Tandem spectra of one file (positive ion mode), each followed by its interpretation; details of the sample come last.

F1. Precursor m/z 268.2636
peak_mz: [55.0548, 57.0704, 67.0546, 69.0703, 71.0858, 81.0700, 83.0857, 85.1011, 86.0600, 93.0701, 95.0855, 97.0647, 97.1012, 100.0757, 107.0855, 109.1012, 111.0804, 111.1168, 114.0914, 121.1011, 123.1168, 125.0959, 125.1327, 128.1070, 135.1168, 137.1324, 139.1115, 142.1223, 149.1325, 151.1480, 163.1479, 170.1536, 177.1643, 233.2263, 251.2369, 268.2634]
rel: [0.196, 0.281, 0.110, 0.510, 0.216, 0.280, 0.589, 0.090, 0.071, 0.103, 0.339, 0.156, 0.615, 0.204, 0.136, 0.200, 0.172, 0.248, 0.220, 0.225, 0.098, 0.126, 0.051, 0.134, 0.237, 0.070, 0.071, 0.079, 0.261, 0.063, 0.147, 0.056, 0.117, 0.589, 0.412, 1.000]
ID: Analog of FA 18:1 amide; mass difference -14.0157, -CH2. That gives C17H33NO ([M+H]+). Most simply one CH2 fewer (demethylated form or lower homolog), position undetermined. It comes off at 7.5 min.

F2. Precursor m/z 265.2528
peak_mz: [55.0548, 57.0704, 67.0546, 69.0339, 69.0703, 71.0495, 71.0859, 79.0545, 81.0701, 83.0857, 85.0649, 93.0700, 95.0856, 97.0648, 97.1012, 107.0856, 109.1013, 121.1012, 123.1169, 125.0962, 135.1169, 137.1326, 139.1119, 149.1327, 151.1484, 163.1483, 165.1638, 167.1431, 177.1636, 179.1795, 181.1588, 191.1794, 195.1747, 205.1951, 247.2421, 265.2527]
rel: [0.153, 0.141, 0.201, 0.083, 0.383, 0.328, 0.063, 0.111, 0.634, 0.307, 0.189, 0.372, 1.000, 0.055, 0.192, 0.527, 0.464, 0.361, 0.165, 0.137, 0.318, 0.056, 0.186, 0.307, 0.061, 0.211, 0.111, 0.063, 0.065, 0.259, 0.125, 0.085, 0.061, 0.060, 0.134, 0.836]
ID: Composition C18H33O+; not identified further. It comes off at 7.4 min.

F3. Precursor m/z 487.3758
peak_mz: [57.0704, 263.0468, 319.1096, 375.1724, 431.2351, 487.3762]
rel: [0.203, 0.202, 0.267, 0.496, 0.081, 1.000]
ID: No confident match or formula. It comes off at 7.4 min.

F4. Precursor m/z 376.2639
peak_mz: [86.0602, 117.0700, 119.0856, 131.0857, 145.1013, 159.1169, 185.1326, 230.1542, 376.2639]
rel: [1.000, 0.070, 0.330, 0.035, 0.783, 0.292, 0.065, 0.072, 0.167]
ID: Best ion formula, uncertain: C26H34NO+. It comes off at 7.4 min.

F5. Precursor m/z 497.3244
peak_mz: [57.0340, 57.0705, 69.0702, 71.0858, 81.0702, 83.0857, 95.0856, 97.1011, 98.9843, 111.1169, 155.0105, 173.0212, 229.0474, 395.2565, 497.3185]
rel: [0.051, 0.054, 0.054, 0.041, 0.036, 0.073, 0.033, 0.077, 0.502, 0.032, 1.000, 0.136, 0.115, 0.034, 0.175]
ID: Lipid LPG O-18:1 (C24H49O8P, [M+H]+); chains and positions are not fixed. It comes off at 7.4 min.

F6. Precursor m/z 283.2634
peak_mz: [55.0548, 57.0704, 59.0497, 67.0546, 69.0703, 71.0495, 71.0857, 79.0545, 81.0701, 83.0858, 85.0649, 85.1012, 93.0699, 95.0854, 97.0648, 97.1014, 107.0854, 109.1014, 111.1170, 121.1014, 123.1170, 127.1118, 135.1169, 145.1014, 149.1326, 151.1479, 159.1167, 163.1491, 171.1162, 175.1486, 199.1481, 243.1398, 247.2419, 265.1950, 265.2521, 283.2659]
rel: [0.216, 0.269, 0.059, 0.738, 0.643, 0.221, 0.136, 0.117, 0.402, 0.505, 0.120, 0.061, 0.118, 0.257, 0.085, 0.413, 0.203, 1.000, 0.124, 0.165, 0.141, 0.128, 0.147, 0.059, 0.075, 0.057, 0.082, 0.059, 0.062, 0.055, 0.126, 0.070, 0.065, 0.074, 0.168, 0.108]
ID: Likely formula C18H34O2 ([M+H]+, ion C18H35O2+). It comes off at 7.4 min.

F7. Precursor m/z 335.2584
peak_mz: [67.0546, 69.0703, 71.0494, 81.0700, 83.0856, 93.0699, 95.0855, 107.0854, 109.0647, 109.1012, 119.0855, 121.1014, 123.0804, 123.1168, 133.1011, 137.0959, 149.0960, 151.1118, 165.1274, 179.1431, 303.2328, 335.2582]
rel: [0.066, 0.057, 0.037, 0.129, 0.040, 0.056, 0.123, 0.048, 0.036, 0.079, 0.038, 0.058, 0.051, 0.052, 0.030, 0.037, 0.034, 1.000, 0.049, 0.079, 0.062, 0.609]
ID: Likely formula C21H34O3 ([M+H]+, ion C21H35O3+). It comes off at 7.4 min.
Candidates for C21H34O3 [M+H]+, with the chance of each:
  CCCc1oc(C=CCCCCCCCCC(=O)OC)c(C)c1C (in silico) (16%)
  COC(=O)CC(C)CCC1(C)C2=C(CCC1C)C(C)(C)C(=O)CC2 (3%)
  other (81%)

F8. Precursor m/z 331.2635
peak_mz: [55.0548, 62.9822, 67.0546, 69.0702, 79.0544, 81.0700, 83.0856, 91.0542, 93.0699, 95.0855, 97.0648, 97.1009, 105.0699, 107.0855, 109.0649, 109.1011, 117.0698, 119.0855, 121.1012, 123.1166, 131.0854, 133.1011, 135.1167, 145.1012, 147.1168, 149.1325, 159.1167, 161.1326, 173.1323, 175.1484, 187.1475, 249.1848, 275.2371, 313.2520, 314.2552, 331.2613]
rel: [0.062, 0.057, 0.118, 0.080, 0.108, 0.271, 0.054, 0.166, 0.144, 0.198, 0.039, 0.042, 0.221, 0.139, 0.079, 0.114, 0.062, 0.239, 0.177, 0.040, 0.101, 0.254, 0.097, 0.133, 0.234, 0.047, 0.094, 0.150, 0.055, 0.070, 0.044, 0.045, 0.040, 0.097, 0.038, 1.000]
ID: Unassigned. It comes off at 7.5 min.

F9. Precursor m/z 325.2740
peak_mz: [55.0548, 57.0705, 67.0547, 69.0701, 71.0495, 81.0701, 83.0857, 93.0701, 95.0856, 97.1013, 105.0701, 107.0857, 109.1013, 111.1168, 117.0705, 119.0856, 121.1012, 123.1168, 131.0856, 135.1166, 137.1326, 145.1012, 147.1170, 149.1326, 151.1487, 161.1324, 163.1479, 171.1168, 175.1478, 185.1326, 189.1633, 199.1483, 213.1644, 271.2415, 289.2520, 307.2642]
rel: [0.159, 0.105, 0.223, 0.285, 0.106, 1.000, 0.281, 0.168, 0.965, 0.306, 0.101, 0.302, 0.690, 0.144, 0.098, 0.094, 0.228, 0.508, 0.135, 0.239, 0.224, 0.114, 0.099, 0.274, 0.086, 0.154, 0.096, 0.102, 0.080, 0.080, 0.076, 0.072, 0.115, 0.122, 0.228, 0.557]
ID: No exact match. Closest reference: FA 18:1;O2 ([M+H-H2O]+ 297.2424), shifted by +28.0313 (+C2H4). That gives C20H37O3+. Likely change: C2H4 more (chain two carbons longer, or two methyls). Treat the relationship as a lead only. It comes off at 7.4 min.

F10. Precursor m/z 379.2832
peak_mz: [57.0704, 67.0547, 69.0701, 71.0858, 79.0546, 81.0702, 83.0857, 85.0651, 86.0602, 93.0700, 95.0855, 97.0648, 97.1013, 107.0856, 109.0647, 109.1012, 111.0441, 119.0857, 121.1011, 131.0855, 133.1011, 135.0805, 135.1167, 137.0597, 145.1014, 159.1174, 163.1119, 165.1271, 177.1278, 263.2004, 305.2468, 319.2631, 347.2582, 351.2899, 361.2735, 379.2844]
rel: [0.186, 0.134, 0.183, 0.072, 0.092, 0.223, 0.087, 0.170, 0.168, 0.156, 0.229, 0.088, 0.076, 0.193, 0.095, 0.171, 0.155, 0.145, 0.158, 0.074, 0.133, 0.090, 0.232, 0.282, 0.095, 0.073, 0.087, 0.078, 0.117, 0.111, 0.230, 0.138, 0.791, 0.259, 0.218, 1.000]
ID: Composition C23H39O4+; not identified further. It comes off at 7.6 min.

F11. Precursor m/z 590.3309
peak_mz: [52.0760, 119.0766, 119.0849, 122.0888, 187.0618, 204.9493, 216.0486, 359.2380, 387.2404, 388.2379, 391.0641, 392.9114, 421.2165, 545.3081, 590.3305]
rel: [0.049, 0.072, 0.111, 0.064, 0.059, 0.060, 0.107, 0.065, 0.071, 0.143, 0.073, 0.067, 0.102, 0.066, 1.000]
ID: No confident match or formula. It comes off at 7.5 min.

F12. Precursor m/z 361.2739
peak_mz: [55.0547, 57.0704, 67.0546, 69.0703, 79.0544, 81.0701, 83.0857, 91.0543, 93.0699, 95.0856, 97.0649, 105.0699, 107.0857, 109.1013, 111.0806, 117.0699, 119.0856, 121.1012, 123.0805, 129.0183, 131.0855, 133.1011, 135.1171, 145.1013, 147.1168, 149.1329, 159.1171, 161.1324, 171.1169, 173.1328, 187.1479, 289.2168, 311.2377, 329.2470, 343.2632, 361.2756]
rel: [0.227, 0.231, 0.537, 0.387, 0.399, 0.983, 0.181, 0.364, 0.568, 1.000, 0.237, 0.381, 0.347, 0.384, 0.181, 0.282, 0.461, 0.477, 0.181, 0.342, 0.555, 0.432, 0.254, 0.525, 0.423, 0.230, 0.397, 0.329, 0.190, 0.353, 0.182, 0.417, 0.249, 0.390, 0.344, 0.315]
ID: Composition C23H37O3+; not identified further. It comes off at 7.3 min.

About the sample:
Source given for the study: environmental samples
Acquired on: Q Exactive
Method: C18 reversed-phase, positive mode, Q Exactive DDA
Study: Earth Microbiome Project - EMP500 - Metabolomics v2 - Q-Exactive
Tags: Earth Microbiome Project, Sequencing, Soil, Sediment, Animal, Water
